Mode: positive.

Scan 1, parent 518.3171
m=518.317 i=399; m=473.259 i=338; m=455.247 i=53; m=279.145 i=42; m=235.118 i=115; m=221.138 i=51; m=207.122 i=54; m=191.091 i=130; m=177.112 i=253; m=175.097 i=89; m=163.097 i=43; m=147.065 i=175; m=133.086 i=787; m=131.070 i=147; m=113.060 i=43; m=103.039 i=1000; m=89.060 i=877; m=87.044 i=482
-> Ion C22H48NO12+, likely [M+NH4]+ of C22H44O12; structure open. Estimated probability 0.93. tR 3.0 min.
Assigned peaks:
  87.044 C4H7O2+
  89.060 C4H9O2+
  103.039 C4H7O3+
  113.060 C6H9O2+
  131.070 C6H11O3+
  133.086 C6H13O3+
  147.065 C6H11O4+
  163.097 C7H15O4+
  175.097 C8H15O4+
  177.112 C8H17O4+
  191.091 C8H15O5+
  207.122 C9H19O5+
  221.138 C10H21O5+
  235.118 C10H19O6+
  455.247 C20H39O11+ (loss of C2H9NO)
  473.259 C20H41O12+ (loss of C2H7N)
  518.317 precursor
Possible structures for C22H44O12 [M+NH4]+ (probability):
  0.20 CCOC(=O)COCCOCCOCCOCCOCCOCCOCCOCCOCCO (in silico)
  0.03 COC(=O)CCOCCOCCOCCOCCOCCOCCOCCOCCOCCO
  0.77 something else

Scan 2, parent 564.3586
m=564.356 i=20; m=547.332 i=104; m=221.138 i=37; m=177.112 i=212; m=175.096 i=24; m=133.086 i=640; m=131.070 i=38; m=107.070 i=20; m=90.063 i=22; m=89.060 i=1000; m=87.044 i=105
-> Putatively dodecaethylene glycol (C24H50O13, [M+NH4]+): C(O)COCCOCCOCCOCCOCCOCCOCCOCCOCCOCCOCCO Isomers are not excluded. tR 3.2 min.
Assigned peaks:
  87.044 C4H7O2+
  89.060 C4H9O2+ (piece *CCOCCO)
  131.070 C6H11O3+
  133.086 C6H13O3+ (piece *CCOCCOCCO)
  175.096 C8H15O4+
  177.112 C8H17O4+ (piece *CCOCCOCCOCCO)
  221.138 C10H21O5+ (piece *CCOCCOCCOCCOCCO)
  547.332 C24H51O13+ (loss of NH3)
  564.356 precursor

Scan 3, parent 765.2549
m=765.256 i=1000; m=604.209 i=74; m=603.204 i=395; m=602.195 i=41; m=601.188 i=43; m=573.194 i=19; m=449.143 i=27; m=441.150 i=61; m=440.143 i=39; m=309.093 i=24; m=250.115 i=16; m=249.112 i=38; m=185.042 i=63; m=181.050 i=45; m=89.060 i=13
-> [M+Na]+ of Eleutheroside E (C34H46O18); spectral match. COc1cc(C2OCC3C(c4cc(OC)c(OC5OC(CO)C(O)C(O)C5O)c(OC)c4)OCC23)cc(OC)c1OC1OC(CO)C(O)C(O)C1O No standard was run, so an isomer is possible. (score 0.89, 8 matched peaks). tR 3.1 min.
Assigned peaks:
  185.042 C6H10NaO5+
  441.150 C22H26NaO8+
  449.143 C22H25O10+
  601.188 C28H34NaO13+
  602.195 C28H35NaO13+•
  603.204 C28H36NaO13+
  765.256 precursor

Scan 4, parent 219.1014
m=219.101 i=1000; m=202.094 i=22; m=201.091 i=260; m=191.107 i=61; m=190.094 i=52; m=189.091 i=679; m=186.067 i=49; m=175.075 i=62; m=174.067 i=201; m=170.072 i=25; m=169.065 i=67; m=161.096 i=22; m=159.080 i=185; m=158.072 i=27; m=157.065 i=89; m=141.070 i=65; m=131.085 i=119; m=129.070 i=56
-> The ion is C13H15O3+. Estimated probability 1.00. tR 3.1 min.
Assigned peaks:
  129.070 C10H9+ (loss of C3H6O3)
  131.085 C10H11+ (loss of C3H4O3)
  141.070 C11H9+ (loss of C2H6O3)
  157.065 C11H9O+ (loss of C2H6O2)
  159.080 C11H11O+ (loss of C2H4O2)
  169.065 C12H9O+ (loss of CH6O2)
  174.067 C11H10O2+•
  175.075 C11H11O2+ (loss of C2H4O)
  189.091 C12H13O2+ (loss of CH2O)
  191.107 C12H15O2+ (loss of CO)
  201.091 C13H13O2+ (loss of H2O)
  219.101 precursor

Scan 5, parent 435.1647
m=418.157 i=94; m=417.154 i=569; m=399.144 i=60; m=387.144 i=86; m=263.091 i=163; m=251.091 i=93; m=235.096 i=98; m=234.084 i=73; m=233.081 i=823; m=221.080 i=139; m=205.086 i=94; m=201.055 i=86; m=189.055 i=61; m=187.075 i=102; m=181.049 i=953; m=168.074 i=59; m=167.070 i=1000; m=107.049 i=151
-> Ion C22H27O9+, likely [M+H]+ of C22H26O9; structure open. Estimated probability 1.00. tR 3.2 min.
Assigned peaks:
  107.049 C7H7O+
  167.070 C9H11O3+
  181.049 C9H9O4+
  187.075 C12H11O2+
  189.055 C11H9O3+
  201.055 C12H9O3+
  205.086 C12H13O3+
  221.080 C12H13O4+
  233.081 C13H13O4+
  235.096 C13H15O4+
  251.091 C13H15O5+
  263.091 C14H15O5+
  387.144 C21H23O7+ (loss of CH4O2)
  399.144 C22H23O7+ (loss of 2 H2O)
  417.154 C22H25O8+ (loss of H2O)
Possible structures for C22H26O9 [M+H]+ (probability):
  0.45 Ciwujiatone, COc1cc(C(=O)C2COC(c3cc(OC)c(O)c(OC)c3)C2CO)cc(OC)c1O
  0.03 COc1cc(C2OCC3C2COC3(O)c2cc(OC)c(O)c(OC)c2)cc(OC)c1O (in silico)
  0.52 something else

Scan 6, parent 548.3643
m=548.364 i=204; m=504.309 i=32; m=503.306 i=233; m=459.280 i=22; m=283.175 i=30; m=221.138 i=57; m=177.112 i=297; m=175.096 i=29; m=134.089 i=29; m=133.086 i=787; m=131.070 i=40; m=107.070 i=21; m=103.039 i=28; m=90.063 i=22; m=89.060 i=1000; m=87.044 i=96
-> Ion C24H54NO12+, likely [M+NH4]+ of C24H50O12; structure open. Class: Organooxygen compounds. Estimated probability 0.94. tR 3.1 min.
Assigned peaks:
  87.044 C4H7O2+
  89.060 C4H9O2+
  131.070 C6H11O3+
  133.086 C6H13O3+
  177.112 C8H17O4+
  221.138 C10H21O5+
  503.306 C22H47O12+ (loss of C2H7N)
  548.364 precursor
Possible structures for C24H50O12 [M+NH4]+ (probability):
  0.13 CCOCCOCCOCCOCCOCCOCCOCCOCCOCCOCCOCCO (in silico)
  0.87 something else

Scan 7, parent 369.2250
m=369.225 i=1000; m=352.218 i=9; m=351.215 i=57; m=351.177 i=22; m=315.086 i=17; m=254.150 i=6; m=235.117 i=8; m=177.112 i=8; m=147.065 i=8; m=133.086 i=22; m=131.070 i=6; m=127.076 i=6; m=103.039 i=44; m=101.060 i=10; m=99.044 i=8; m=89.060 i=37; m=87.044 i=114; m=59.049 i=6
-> Ion C18H34NaO6+, likely [M+Na]+ of C18H34O6; structure open. Estimated probability 0.93. tR 3.0 min.
Assigned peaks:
  59.049 C3H7O+
  87.044 C4H7O2+
  89.060 C4H9O2+
  99.044 C5H7O2+
  101.060 C5H9O2+
  103.039 C4H7O3+
  127.076 C7H11O2+
  131.070 C6H11O3+
  133.086 C6H13O3+
  147.065 C6H11O4+
  177.112 C8H17O4+
  235.117 C10H19O6+
  351.215 C18H32NaO5+ (loss of H2O)
  369.225 precursor

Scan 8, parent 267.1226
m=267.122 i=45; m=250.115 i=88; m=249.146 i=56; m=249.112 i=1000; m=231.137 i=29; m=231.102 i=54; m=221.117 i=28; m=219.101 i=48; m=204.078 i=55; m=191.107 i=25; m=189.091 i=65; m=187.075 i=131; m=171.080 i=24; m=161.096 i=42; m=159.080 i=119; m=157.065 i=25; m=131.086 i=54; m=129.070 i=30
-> Ion C14H19O5+, likely [M+H]+ of C14H18O5; structure open. Estimated probability 0.95. tR 3.0 min.
Assigned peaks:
  131.086 C10H11+
  159.080 C11H11O+
  161.096 C11H13O+
  187.075 C12H11O2+ (loss of C2H8O3)
  189.091 C12H13O2+ (loss of C2H6O3)
  219.101 C13H15O3+ (loss of CH4O2)
  231.102 C14H15O3+ (loss of 2 H2O)
  249.112 C14H17O4+ (loss of H2O)
  267.122 precursor

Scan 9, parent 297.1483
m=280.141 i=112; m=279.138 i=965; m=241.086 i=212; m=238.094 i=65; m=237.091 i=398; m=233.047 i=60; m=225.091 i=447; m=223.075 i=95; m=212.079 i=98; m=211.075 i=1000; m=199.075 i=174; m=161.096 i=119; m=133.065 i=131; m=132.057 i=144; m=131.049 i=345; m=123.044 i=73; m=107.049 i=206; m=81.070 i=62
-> The ion is C19H21O3+. Estimated probability 1.00. tR 3.0 min.
Assigned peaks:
  81.070 C6H9+
  107.049 C7H7O+
  123.044 C7H7O2+
  131.049 C9H7O+
  132.057 C9H8O+•
  133.065 C9H9O+
  161.096 C11H13O+
  199.075 C13H11O2+ (loss of C6H10O)
  211.075 C14H11O2+ (loss of C5H10O)
  223.075 C15H11O2+ (loss of C4H10O)
  225.091 C15H13O2+ (loss of C4H8O)
  237.091 C16H13O2+ (loss of C3H8O)
  241.086 C15H13O3+ (loss of C4H8)
  279.138 C19H19O2+ (loss of H2O)

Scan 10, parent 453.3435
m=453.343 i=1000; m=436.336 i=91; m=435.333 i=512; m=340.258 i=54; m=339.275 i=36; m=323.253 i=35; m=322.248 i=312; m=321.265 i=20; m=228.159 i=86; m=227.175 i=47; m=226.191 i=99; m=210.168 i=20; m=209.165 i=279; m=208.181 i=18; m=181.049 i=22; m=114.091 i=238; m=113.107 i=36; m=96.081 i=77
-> The ion is C24H45N4O4+. Estimated probability 0.99. tR 3.1 min.
Assigned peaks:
  96.081 C6H10N+
  113.107 C6H13N2+
  114.091 C6H12NO+
  181.049 C9H9O4+
  209.165 C12H21N2O+
  226.191 C12H24N3O+
  227.175 C12H23N2O2+
  228.159 C12H22NO3+
  322.248 C18H32N3O2+
  339.275 C18H35N4O2+
  340.258 C18H34N3O3+
  435.333 C24H43N4O3+ (loss of H2O)
  453.343 precursor

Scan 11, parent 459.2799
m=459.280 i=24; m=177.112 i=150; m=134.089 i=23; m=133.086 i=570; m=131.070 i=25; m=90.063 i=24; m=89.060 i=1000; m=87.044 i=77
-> Level 3: C20H42O11 | [M+H]+ | decaethylene glycol or isomer | O(CCOCCOCCOCCOCCO)CCOCCOCCOCCOCCO. tR 3.0 min.
Assigned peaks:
  87.044 C4H7O2+
  89.060 C4H9O2+
  131.070 C6H11O3+
  133.086 C6H13O3+
  177.112 C8H17O4+
  459.280 precursor

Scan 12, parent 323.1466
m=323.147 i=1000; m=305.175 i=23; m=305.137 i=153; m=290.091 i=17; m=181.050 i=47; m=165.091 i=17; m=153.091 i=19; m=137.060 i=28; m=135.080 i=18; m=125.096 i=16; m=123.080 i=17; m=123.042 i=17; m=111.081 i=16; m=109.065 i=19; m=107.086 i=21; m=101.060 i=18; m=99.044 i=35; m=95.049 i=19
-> Ion C15H24NaO6+, likely [M+Na]+ of C15H24O6; structure open. Estimated probability 0.91. tR 3.1 min.
Assigned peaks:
  95.049 C6H7O+
  99.044 C5H7O2+
  101.060 C5H9O2+
  107.086 C8H11+
  109.065 C7H9O+
  111.081 C7H11O+
  123.042 C5H8NaO2+
  123.080 C8H11O+
  125.096 C8H13O+
  135.080 C9H11O+
  137.060 C8H9O2+
  153.091 C9H13O2+
  165.091 C10H13O2+
  181.050 C9H9O4+
  305.137 C15H22NaO5+ (loss of H2O)
  323.147 precursor

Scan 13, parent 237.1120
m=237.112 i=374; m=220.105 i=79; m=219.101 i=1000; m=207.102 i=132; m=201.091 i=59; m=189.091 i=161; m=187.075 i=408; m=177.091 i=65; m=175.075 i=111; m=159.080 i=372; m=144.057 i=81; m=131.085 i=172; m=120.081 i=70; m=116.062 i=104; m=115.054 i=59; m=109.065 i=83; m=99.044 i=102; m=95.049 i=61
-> Ion C13H17O4+, likely [M+H]+ of C13H16O4; structure open. Estimated probability 0.86. tR 3.0 min.
Assigned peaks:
  95.049 C6H7O+
  99.044 C5H7O2+
  109.065 C7H9O+
  115.054 C9H7+
  116.062 C9H8+•
  131.085 C10H11+
  159.080 C11H11O+ (loss of C2H6O3)
  175.075 C11H11O2+ (loss of C2H6O2)
  177.091 C11H13O2+ (loss of C2H4O2)
  187.075 C12H11O2+ (loss of CH6O2)
  189.091 C12H13O2+ (loss of CH4O2)
  201.091 C13H13O2+ (loss of 2 H2O)
  207.102 C12H15O3+ (loss of CH2O)
  219.101 C13H15O3+ (loss of H2O)
  237.112 precursor
Possible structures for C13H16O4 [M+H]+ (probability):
  0.32 COc1cc(C2OCC3COCC32)ccc1O
  0.11 COc1cc(C23COCC2COC3)ccc1O
  0.57 something else

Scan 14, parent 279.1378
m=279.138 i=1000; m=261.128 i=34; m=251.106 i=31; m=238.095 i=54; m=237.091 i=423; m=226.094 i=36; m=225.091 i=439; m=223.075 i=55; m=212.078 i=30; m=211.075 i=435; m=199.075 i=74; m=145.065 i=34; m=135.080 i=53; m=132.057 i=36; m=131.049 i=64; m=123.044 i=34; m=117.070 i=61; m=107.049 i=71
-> The ion is C19H19O2+. Estimated probability 0.99. tR 3.0 min.
Assigned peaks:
  107.049 C7H7O+
  117.070 C9H9+
  123.044 C7H7O2+
  131.049 C9H7O+
  135.080 C9H11O+
  145.065 C10H9O+
  199.075 C13H11O2+ (loss of C6H8)
  211.075 C14H11O2+ (loss of C5H8)
  223.075 C15H11O2+ (loss of C4H8)
  225.091 C15H13O2+ (loss of C4H6)
  237.091 C16H13O2+ (loss of C3H6)
  251.106 C17H15O2+ (loss of C2H4)
  261.128 C19H17O+ (loss of H2O)
  279.138 precursor

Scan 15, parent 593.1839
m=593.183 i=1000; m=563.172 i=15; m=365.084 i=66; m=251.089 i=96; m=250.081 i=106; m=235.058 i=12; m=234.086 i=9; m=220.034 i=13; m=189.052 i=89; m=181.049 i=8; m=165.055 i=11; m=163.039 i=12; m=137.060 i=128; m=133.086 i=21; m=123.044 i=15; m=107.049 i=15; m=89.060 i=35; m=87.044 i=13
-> Ion C26H34NaO14+, likely [M+Na]+ of C26H34O14; structure open. Class: Tannins. Estimated probability 0.98. tR 3.0 min.
Assigned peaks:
  87.044 C4H7O2+
  89.060 C4H9O2+
  107.049 C7H7O+
  123.044 C7H7O2+
  133.086 C6H13O3+
  137.060 C8H9O2+
  163.039 C9H7O3+
  165.055 C9H9O3+
  181.049 C9H9O4+
  189.052 C9H10NaO3+
  220.034 C9H9NaO5+•
  235.058 C10H12NaO5+
  250.081 C11H15NaO5+•
  251.089 C11H16NaO5+
  365.084 C15H18NaO9+
  563.172 C25H32NaO13+ (loss of CH2O)
  593.183 precursor
Possible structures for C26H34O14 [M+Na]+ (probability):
  0.15 COc1cc(C(=O)OCC2OC(Oc3c(OC)cc(CC(O)CO)cc3OC)C(O)C(O)C2O)cc(OC)c1O (in silico)
  0.85 something else

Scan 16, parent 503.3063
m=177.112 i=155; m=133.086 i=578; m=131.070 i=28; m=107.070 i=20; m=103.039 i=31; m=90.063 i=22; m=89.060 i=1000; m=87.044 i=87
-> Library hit: undecaethylene glycol; C22H46O12; [M+H]+; OCCOCCOCCOCCOCCOCCOCCOCCOCCOCCOCCO. A positional isomer or stereoisomer could give the same spectrum. tR 3.1 min.
Assigned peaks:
  87.044 C4H7O2+
  89.060 C4H9O2+ (piece *CCOCCO)
  107.070 C4H11O3+ (piece *OCCOCCO)
  131.070 C6H11O3+
  133.086 C6H13O3+ (piece *CCOCCOCCO)
  177.112 C8H17O4+ (piece *CCOCCOCCOCCO)

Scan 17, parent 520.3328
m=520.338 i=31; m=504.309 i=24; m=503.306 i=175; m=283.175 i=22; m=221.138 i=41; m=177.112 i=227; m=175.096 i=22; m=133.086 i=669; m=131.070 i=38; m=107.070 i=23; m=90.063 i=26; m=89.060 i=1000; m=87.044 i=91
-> [M+NH4]+, C22H46O12, OCCOCCOCCOCCOCCOCCOCCOCCOCCOCCOCCO, undecaethylene glycol [level 2] A positional isomer or stereoisomer could give the same spectrum. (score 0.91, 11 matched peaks). tR 3.2 min.
Assigned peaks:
  87.044 C4H7O2+
  89.060 C4H9O2+ (piece *CCOCCO)
  131.070 C6H11O3+
  133.086 C6H13O3+ (piece *CCOCCOCCO)
  175.096 C8H15O4+
  177.112 C8H17O4+ (piece *CCOCCOCCOCCO)
  221.138 C10H21O5+ (piece *CCOCCOCCOCCOCCO)
  503.306 C22H47O12+ (loss of NH3)
  520.338 precursor

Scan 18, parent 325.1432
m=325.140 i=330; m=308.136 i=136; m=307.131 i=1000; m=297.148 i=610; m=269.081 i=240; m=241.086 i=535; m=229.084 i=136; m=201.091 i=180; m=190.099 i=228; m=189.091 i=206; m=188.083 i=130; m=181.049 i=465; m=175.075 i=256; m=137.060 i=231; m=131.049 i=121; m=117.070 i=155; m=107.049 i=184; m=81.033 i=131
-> The ion is C20H21O4+. Estimated probability 0.93. tR 3.0 min.
Assigned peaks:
  81.033 C5H5O+
  107.049 C7H7O+
  117.070 C9H9+
  131.049 C9H7O+
  137.060 C8H9O2+
  175.075 C11H11O2+
  181.049 C9H9O4+
  188.083 C12H12O2+•
  189.091 C12H13O2+
  190.099 C12H14O2+•
  201.091 C13H13O2+
  241.086 C15H13O3+ (loss of C5H8O)
  269.081 C16H13O4+ (loss of C4H8)
  297.148 C19H21O3+ (loss of CO)
  307.131 C20H19O3+ (loss of H2O)
  325.140 precursor

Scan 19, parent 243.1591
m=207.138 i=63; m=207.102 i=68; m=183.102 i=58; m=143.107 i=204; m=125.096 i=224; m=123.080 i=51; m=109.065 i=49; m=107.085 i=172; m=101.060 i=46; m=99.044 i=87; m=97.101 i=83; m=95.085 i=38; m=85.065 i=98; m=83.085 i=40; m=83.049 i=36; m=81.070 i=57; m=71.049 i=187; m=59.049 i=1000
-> The ion is C13H23O4+. Estimated probability 0.96. tR 3.2 min.
Assigned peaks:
  59.049 C3H7O+
  71.049 C4H7O+
  81.070 C6H9+
  83.085 C6H11+
  85.065 C5H9O+
  97.101 C7H13+
  99.044 C5H7O2+
  101.060 C5H9O2+
  107.085 C8H11+
  109.065 C7H9O+
  123.080 C8H11O+
  125.096 C8H13O+
  143.107 C8H15O2+
  183.102 C10H15O3+ (loss of C3H8O)
  207.138 C13H19O2+ (loss of 2 H2O)

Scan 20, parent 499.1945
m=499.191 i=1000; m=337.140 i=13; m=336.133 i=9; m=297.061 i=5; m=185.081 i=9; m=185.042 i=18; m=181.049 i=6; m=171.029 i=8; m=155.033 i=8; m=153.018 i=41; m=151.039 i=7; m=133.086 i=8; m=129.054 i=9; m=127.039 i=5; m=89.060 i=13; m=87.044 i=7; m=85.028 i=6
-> Ion C25H32NaO9+, likely [M+Na]+ of C25H32O9; structure open. Estimated probability 0.94. tR 3.0 min.
Assigned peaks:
  85.028 C4H5O2+
  87.044 C4H7O2+
  89.060 C4H9O2+
  127.039 C6H7O3+
  129.054 C6H9O3+
  133.086 C6H13O3+
  151.039 C8H7O3+
  153.018 C7H5O4+
  155.033 C7H7O4+
  171.029 C7H7O5+
  181.049 C9H9O4+
  185.042 C6H10NaO5+
  185.081 C9H13O4+
  297.061 C13H13O8+
  336.133 C19H21NaO4+•
  337.140 C19H22NaO4+
  499.191 precursor

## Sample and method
Source given for the study: built environment
MS platform: Q Exactive
Preparation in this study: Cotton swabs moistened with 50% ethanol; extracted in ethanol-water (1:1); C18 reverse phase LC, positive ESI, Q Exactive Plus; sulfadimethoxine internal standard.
Method: C18 positive ESI Q Exactive Plus
Setting: teaching building
Surface location: floor_addIfOfficeOrLab
Material: metal surface swab
Extract: 50% ethanol
Data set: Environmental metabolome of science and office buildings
